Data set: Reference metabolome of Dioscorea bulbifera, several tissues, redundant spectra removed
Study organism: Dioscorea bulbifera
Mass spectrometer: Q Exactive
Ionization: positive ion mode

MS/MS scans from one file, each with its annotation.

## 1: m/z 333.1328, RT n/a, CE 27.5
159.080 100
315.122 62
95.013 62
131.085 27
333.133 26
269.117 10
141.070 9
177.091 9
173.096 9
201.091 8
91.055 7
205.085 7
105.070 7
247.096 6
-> The ion is C18H21O6+.
Peak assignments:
91.055 C7H7+
95.013 C5H3O2+
105.070 C8H9+
131.085 C10H11+
141.070 C11H9+
159.080 C11H11O+
173.096 C12H13O+
177.091 C11H13O2+
201.091 C13H13O2+
205.085 C12H13O3+
247.096 C14H15O4+ (C4H6O2 lost)
269.117 C17H17O3+ (CH2O2 + H2O lost)
315.122 C18H19O5+ (H2O lost)
333.133 precursor

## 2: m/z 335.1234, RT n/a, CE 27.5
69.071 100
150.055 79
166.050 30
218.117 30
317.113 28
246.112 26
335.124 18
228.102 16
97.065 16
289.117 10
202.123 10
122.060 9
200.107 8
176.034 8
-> The ion is C16H19N2O6+.
Peak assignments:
69.071 C5H9+
97.065 C6H9O+
122.060 C7H8NO+
150.055 C8H8NO2+
166.050 C8H8NO3+
176.034 C9H6NO3+
200.107 C13H14NO+
202.123 C13H16NO+
218.117 C13H16NO2+
228.102 C14H14NO2+
246.112 C14H16NO3+ (C2H3NO3 lost)
289.117 C15H17N2O4+ (CH2O2 lost)
317.113 C16H17N2O5+ (H2O lost)
335.124 precursor

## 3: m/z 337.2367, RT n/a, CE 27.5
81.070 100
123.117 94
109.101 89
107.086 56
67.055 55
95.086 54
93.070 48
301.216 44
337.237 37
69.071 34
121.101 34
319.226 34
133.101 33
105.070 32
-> The ion is C20H33O4+.
Peak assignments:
67.055 C5H7+
69.071 C5H9+
81.070 C6H9+
93.070 C7H9+
95.086 C7H11+
105.070 C8H9+
107.086 C8H11+
109.101 C8H13+
121.101 C9H13+
123.117 C9H15+
133.101 C10H13+
301.216 C20H29O2+ (2 H2O lost)
319.226 C20H31O3+ (H2O lost)
337.237 precursor

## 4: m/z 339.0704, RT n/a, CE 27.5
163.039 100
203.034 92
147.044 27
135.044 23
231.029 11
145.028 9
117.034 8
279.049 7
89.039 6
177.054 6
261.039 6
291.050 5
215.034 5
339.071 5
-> The ion is C15H15O9+.
Peak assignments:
89.039 C7H5+
117.034 C8H5O+
135.044 C8H7O2+
145.028 C9H5O2+
147.044 C9H7O2+
163.039 C9H7O3+
177.054 C10H9O3+
203.034 C11H7O4+
215.034 C12H7O4+
231.029 C12H7O5+
261.039 C13H9O6+ (C2H6O3 lost)
279.049 C13H11O7+ (C2H4O2 lost)
291.050 C14H11O7+ (CH4O2 lost)
339.071 precursor

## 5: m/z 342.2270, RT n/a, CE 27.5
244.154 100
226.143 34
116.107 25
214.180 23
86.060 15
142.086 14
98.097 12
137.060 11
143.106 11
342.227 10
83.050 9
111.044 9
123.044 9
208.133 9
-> Best ion formula, uncertain: C18H32NO5+.
Peak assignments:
83.050 C5H7O+
86.060 C4H8NO+
98.097 C6H12N+
111.044 C6H7O2+
116.107 C6H14NO+
123.044 C7H7O2+
137.060 C8H9O2+
142.086 C7H12NO2+
143.106 C8H15O2+
208.133 C12H18NO2+
214.180 C12H24NO2+
226.143 C12H20NO3+
244.154 C12H22NO4+ (C6H10O lost)
342.227 precursor
